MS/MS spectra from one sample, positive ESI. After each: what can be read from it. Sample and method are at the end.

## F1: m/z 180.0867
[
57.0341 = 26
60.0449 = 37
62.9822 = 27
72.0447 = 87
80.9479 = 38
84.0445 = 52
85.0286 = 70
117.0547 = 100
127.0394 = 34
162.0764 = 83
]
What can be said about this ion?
Ion C6H14NO5+, likely [M+H]+ of C6H13NO5; structure open. (p = 0.97). It comes off at 15 s.
Assigned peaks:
  162.0764 C6H12NO4+ loss of H2O
  127.0394 C6H7O3+ loss of 2 H2O + NH3
  117.0547 C5H9O3+ loss of CH5NO2
  85.0286 C4H5O2+ loss of C2H9NO3
  84.0445 C4H6NO+ loss of C2H8O4
  72.0447 C3H6NO+
  60.0449 C2H6NO+
  57.0341 C3H5O+

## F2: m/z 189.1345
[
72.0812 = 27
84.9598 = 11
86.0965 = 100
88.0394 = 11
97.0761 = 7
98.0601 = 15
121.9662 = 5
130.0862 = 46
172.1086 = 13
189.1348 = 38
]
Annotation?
Ion C7H17N4O2+, likely [M+H]+ of C7H16N4O2; structure open. (p = 0.90). It comes off at 28 s.
Assigned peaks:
  189.1348 precursor
  172.1086 C7H14N3O2+ loss of NH3
  130.0862 C6H12NO2+ loss of CH5N3
  98.0601 C5H8NO+ loss of C2H9N3O
  97.0761 C5H9N2+ loss of C2H8N2O2
  88.0394 C3H6NO2+
  86.0965 C5H12N+
  72.0812 C4H10N+

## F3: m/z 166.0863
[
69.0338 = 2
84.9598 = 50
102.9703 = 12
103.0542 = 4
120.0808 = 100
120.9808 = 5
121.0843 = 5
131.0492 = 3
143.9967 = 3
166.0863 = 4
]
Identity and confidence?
The ion is C9H12NO2+. Possibly formed in the source. (p = 1.00). It comes off at 29 s.
Assigned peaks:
  166.0863 precursor
  120.0808 C8H10N+ loss of CH2O2

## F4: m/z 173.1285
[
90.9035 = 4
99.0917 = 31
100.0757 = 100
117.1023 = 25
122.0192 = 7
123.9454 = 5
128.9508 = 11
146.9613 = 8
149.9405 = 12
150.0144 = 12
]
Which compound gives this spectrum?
The ion is C8H17N2O2+. Likely class: Carboxylic acids and derivatives. Possibly formed in the source. (p = 1.00). It comes off at 31 s.
Assigned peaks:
  117.1023 C5H13N2O+ loss of C3H4O
  100.0757 C5H10NO+ loss of C3H7NO
  99.0917 C5H11N2+ loss of C3H6O2

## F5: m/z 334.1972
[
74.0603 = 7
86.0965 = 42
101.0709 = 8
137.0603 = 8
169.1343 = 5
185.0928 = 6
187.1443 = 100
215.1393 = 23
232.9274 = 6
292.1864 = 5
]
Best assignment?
Ion C14H28N3O6+, likely [M+H]+ of C14H27N3O6; structure open. (p = 0.97). It comes off at 31 s.
Possible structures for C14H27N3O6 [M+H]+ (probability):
  Thr-Leu-Thr, CC(C)CC(NC(=O)C(N)C(C)O)C(=O)NC(C(=O)O)C(C)O (0.19)
  Thr-Ile-Thr, CCC(C)C(NC(=O)C(N)C(C)O)C(=O)NC(C(=O)O)C(C)O (0.11)
  something else (0.70)
Assigned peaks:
  292.1864 C12H26N3O5+ loss of C2H2O
  215.1393 C10H19N2O3+
  187.1443 C9H19N2O2+
  185.0928 C8H13N2O3+
  169.1343 C9H17N2O+
  137.0603 C8H9O2+
  101.0709 C4H9N2O+
  86.0965 C5H12N+
  74.0603 C3H8NO+

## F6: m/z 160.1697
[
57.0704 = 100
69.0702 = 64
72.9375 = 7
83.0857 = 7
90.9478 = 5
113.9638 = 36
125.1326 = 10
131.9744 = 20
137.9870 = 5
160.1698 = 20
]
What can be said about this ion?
The ion is C9H22NO+. (p = 0.99). It comes off at 109 s.
Assigned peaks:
  160.1698 precursor
  125.1326 C9H17+ loss of H2O + NH3
  83.0857 C6H11+ loss of C3H11NO
  69.0702 C5H9+ loss of C4H13NO
  57.0704 C4H9+

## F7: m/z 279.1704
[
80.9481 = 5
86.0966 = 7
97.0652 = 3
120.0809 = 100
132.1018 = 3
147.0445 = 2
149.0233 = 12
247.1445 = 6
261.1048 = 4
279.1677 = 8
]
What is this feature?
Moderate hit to H-Phe-Leu-OH, CC(C)CC(NC(=O)C(N)Cc1ccccc1)C(=O)O; C15H22N2O3 as [M+H]+. The formula is firmer than the structure. Ambiguous: Phenylalanylisoleucine (CCC(C)C(NC(=O)C(N)Cc1ccccc1)C(=O)O) fits too. (Carboxylic acids and derivatives). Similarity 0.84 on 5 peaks. It comes off at 111 s.
Assigned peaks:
  279.1677 precursor
  132.1018 C6H14NO2+
  120.0809 C8H10N+
  86.0966 C5H12N+

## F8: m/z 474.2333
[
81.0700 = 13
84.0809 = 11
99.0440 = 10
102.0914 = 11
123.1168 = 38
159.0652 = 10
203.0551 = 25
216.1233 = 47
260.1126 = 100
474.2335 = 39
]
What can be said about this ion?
Tentative composition C22H36NO10+. (p = 0.70). It comes off at 122 s.
Assigned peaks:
  474.2335 precursor
  260.1126 C11H18NO6+
  216.1233 C10H18NO4+
  203.0551 C8H11O6+
  159.0652 C7H11O4+
  123.1168 C9H15+
  102.0914 C5H12NO+
  99.0440 C5H7O2+
  84.0809 C5H10N+
  81.0700 C6H9+

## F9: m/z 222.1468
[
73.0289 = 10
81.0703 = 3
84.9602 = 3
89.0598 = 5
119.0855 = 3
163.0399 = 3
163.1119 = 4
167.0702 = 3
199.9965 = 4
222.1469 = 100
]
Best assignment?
The ion is C11H21NNaO2+. Another ion of the same compound would help confirm this. (p = 0.91). It comes off at 162 s.
Assigned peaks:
  222.1469 precursor
  163.1119 C11H15O+ loss of H6NNaO
  119.0855 C9H11+
  81.0703 C6H9+
  73.0289 C3H5O2+

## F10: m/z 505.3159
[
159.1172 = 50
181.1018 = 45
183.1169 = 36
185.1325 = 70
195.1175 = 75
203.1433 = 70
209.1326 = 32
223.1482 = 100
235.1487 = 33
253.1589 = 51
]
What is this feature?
The ion is C29H45O7+. (p = 0.96). It comes off at 187 s.
Assigned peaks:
  253.1589 C18H21O+
  235.1487 C18H19+
  223.1482 C17H19+
  209.1326 C16H17+
  203.1433 C14H19O+
  195.1175 C15H15+
  185.1325 C14H17+
  183.1169 C14H15+
  181.1018 C14H13+
  159.1172 C12H15+

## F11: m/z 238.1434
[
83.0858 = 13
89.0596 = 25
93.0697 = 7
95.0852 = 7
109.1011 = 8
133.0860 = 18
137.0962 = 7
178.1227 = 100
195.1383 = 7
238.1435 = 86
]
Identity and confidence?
The ion is C13H20NO3+. (p = 0.91). It comes off at 199 s.
Assigned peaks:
  238.1435 precursor
  195.1383 C12H19O2+ loss of HNCO
  178.1227 C11H16NO+ loss of C2H4O2
  137.0962 C9H13O+
  109.1011 C8H13+
  95.0852 C7H11+
  93.0697 C7H9+
  83.0858 C6H11+

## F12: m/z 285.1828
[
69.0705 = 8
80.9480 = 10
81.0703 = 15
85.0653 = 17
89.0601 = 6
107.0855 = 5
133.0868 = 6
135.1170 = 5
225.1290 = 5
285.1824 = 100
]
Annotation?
The ion is C17H26NaO2+. Another ion of the same compound would help confirm this. (p = 0.98). It comes off at 249 s.
Assigned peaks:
  285.1824 precursor
  135.1170 C10H15+
  107.0855 C8H11+
  85.0653 C5H9O+
  81.0703 C6H9+
  69.0705 C5H9+

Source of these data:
Source given for the study: environmental samples
Mass spectrometer: Q Exactive
Study design: Untargeted LC-MS/MS metabolomics of environmental samples from the Earth Microbiome Project 500 (EMP500) sample set. The runs are samples spread over plates, plus blanks, washes and standard mixes.
Preparation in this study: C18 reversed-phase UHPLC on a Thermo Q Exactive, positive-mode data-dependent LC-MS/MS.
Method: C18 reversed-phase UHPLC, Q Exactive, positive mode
Data set: EMP 500 Metabolomics
Repository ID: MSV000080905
